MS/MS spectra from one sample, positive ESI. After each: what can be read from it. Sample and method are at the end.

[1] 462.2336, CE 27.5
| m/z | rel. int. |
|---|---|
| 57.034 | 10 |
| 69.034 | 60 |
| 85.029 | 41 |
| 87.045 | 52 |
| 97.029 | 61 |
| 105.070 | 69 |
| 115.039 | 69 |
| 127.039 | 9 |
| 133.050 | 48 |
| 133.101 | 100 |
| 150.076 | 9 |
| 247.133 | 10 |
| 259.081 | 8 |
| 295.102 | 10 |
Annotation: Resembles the [M+NH4]+ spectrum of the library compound (CC1(C)C2CCC(COC3OC(COC4OCC(O)(CO)C4O)C(O)C(O)C3O)C1C2, m/z 466.2647); the precursor differs by -H4. Likely C21H32O10, observed as [M+NH4]+. Treat the relationship as a lead only.

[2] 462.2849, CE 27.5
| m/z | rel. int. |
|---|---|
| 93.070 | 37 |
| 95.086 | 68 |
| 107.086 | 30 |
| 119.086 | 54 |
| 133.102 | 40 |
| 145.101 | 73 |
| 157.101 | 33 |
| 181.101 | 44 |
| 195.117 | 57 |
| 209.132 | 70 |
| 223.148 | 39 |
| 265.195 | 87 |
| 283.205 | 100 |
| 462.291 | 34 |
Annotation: Likely formula C26H36O6 ([M+NH4]+, ion C26H40NO6+).

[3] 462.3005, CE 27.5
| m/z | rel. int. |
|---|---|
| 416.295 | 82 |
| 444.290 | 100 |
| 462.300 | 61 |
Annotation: Main product ions: 444.290 C30H38NO2+, 416.295 C29H38NO+. Likely formula C30H39NO3 ([M+H]+, ion C30H40NO3+).

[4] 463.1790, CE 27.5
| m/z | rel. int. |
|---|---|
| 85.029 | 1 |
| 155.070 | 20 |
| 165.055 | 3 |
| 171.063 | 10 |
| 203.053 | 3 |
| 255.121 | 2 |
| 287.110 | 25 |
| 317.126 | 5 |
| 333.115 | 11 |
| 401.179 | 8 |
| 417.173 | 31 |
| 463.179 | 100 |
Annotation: The ion is C18H32NaO12+.

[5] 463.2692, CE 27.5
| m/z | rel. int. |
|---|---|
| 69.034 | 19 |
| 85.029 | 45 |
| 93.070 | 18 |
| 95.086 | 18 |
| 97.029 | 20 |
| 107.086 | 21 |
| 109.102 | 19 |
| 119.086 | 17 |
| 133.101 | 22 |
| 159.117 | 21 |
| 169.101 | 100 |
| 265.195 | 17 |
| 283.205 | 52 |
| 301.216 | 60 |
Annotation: The ion is C26H39O7+.

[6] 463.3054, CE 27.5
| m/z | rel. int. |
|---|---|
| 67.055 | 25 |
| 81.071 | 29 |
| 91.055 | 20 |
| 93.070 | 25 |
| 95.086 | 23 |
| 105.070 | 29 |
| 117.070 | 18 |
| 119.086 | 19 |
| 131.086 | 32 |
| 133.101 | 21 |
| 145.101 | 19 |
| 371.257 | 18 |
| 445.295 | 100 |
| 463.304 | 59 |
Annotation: The ion is C27H43O6+. Class: Steroids and steroid derivatives.

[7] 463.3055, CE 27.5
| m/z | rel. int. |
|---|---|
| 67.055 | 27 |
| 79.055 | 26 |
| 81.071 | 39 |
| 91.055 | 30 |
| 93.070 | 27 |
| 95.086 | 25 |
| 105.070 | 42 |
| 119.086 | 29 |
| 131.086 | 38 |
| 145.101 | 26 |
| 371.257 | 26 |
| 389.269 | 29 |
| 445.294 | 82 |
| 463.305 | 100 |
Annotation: The ion is C27H43O6+.

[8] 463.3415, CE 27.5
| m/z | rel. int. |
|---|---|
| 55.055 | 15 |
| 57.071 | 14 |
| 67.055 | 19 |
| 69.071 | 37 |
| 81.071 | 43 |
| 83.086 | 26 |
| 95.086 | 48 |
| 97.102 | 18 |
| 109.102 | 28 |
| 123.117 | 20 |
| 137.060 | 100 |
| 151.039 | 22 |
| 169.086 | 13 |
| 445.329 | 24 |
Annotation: The ion is C28H47O5+.

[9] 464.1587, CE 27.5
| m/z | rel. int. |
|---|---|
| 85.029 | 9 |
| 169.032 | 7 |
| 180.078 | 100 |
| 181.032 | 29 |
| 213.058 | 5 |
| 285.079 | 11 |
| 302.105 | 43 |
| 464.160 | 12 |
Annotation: Fragments: 302.105 C13H20NO5S+, 285.079 C13H17O5S+, 181.032 C9H9O2S+. Precursor ion composition C19H30NO10S+; no structure assigned.

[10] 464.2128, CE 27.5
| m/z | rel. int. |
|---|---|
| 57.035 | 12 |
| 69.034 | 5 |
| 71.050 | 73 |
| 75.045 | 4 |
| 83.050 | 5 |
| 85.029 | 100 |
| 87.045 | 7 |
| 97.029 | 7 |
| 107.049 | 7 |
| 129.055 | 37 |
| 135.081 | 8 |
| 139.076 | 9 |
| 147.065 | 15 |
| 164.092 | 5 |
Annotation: Fragment formulas: 129.055 C6H9O3+, 85.029 C4H5O2+, 71.050 C4H7O+. Likely formula C20H30O11 ([M+NH4]+, ion C20H34NO11+).
Structure candidates for C20H30O11 [M+NH4]+, most likely first: crosatoside B, CC1OC(OC2C(OCCc3ccc(O)cc3)OC(CO)C(O)C2O)C(O)C(O)C1O (0.07); CC1OC(OCC2OC(Oc3ccc(CCO)cc3)C(O)C(O)C2O)C(O)C(O)C1O (0.04); not listed (0.89)

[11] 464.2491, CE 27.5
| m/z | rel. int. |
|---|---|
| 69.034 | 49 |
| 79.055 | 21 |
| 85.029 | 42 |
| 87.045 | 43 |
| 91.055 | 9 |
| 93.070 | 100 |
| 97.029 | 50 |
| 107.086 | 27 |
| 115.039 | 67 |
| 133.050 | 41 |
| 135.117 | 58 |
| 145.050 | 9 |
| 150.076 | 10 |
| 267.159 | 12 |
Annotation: Level 2: C21H34O10 | [M+NH4]+ | CC1(C)C2CC=C(COC3OC(COC4OCC(O)(CO)C4O)C(O)C(O)C3O)C1C2 Isomers are not excluded. Compound class: Lipids and lipid-like molecules > Prenol lipids.

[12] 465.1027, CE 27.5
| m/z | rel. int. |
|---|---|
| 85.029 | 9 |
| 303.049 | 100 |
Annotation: [M+H]+, C21H20O12, c12c(O)cc(O)cc1oc(-c1ccc(O)c(O)c1)c(OC1OC(CO)C(O)C(O)C1O)c2=O, Hyperoside [level 2] Ambiguous: Isoquercitroside (O=c1c(OC2OC(C(O)CO)C(O)C2O)c(-c2ccc(O)c(O)c2)oc2cc(O)cc(O)c12) fits too.

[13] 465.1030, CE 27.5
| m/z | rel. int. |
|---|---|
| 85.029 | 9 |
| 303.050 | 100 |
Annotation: Putatively Hyperoside (C21H20O12, [M+H]+): O=c1c(OC2OC(CO)C(O)C(O)C2O)c(-c2ccc(O)c(O)c2)oc2cc(O)cc(O)c12 Could also be Isoquercitroside (O=c1c(OC2OC(C(O)CO)C(O)C2O)c(-c2ccc(O)c(O)c2)oc2cc(O)cc(O)c12).

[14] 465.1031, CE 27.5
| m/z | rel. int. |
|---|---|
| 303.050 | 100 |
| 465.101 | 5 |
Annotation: The ion is C21H21O12+. Class: Flavonoids.

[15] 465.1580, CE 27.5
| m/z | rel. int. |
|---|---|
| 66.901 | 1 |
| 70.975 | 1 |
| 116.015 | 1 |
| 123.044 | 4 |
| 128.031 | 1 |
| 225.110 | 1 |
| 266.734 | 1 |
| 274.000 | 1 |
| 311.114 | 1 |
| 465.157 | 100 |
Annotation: Unknown.

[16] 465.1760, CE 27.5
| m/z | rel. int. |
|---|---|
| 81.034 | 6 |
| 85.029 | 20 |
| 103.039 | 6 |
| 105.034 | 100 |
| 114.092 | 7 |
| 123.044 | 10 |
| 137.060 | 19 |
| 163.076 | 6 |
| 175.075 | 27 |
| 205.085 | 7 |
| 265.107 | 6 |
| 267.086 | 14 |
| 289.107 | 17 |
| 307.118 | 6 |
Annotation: Main product ions: 175.075 C11H11O2+, 105.034 C7H5O+, 85.029 C4H5O2+. Likely formula C23H28O10 ([M+H]+, ion C23H29O10+).

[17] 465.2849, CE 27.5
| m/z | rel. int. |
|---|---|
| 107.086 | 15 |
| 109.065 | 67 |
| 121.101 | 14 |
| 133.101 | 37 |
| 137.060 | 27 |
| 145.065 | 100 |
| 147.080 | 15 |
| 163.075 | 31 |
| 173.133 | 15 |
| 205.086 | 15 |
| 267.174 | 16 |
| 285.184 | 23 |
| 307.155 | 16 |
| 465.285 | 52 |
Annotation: Main product ions: 145.065 C10H9O+, 133.101 C10H13+, 109.065 C7H9O+. The ion is C26H41O7+.
Structure candidates for C26H40O7 [M+H]+, most likely first: 19-(alpha-glucopyranosyloxy)isopimara-7,15-dien-3-one, C=CC1(C)CCC2C(=CCC3C(C)(COC4OC(CO)C(O)C(O)C4O)C(=O)CCC23C)C1 (0.12); CC1CC2(C)C(=CC1=O)CCC1C2CCC2(C)C(OC3OC(CO)C(O)C(O)C3O)CCC12 (0.05); not listed (0.83)

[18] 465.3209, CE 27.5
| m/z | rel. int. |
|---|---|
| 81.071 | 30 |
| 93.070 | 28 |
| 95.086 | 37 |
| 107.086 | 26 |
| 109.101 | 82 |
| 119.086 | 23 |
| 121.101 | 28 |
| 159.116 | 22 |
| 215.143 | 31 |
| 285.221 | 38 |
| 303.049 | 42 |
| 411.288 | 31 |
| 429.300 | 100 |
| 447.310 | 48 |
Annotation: The ion is C27H45O6+.
Structure candidates for C27H44O6 [M+H]+, most likely first: Ecdysone, CC(C(O)CCC(C)(C)O)C1CCC2(O)C3=CC(=O)C4CC(O)C(O)CC4(C)C3CCC12C (0.44); Ponasterone A, CC(C)CCC(O)C(C)(O)C1CCC2(O)C3=CC(=O)C4CC(O)C(O)CC4(C)C3CCC12C (0.04); not listed (0.52)

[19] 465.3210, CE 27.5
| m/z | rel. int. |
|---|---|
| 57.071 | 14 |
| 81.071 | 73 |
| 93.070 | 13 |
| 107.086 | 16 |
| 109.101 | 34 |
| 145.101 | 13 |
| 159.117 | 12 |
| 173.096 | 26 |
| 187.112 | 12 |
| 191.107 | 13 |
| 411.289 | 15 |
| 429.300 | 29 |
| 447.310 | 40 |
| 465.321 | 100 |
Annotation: Fragments: 447.310 C27H43O5+, 429.300 C27H41O4+, 173.096 C12H13O+, 109.101 C8H13+, 107.086 C8H11+, 81.071 C6H9+. The ion is C27H45O6+. Class: Steroids and steroid derivatives.
Structure candidates for C27H44O6 [M+H]+, most likely first: Ponasterone A, CC(C)CCC(O)C(C)(O)C1CCC2(O)C3=CC(=O)C4CC(O)C(O)CC4(C)C3CCC12C (0.45); Ecdysone, CC(C(O)CCC(C)(C)O)C1CCC2(O)C3=CC(=O)C4CC(O)C(O)CC4(C)C3CCC12C (0.22); CC(C)(O)CCC(O)C(C)(O)C1CCC2C3=CC(=O)C4CC(O)C(O)CC4(C)C3CCC21C (0.09); not listed (0.24)

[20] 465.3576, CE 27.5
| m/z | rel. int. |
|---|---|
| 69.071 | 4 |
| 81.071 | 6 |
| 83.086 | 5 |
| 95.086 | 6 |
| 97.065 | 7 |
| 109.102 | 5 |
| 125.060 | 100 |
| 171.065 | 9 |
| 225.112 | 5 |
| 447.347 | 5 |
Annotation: Fragment formulas: 171.065 C8H11O4+, 125.060 C7H9O2+, 109.102 C8H13+, 97.065 C6H9O+, 95.086 C7H11+, 81.071 C6H9+. Tentative composition C28H49O5+.

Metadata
Species named by the depositors: Taxus wallichiana var. chinensis
MS platform: Q Exactive
Dataset: Reference metabolome of Taxus wallichiana var. chinensis, several tissues, redundant spectra removed
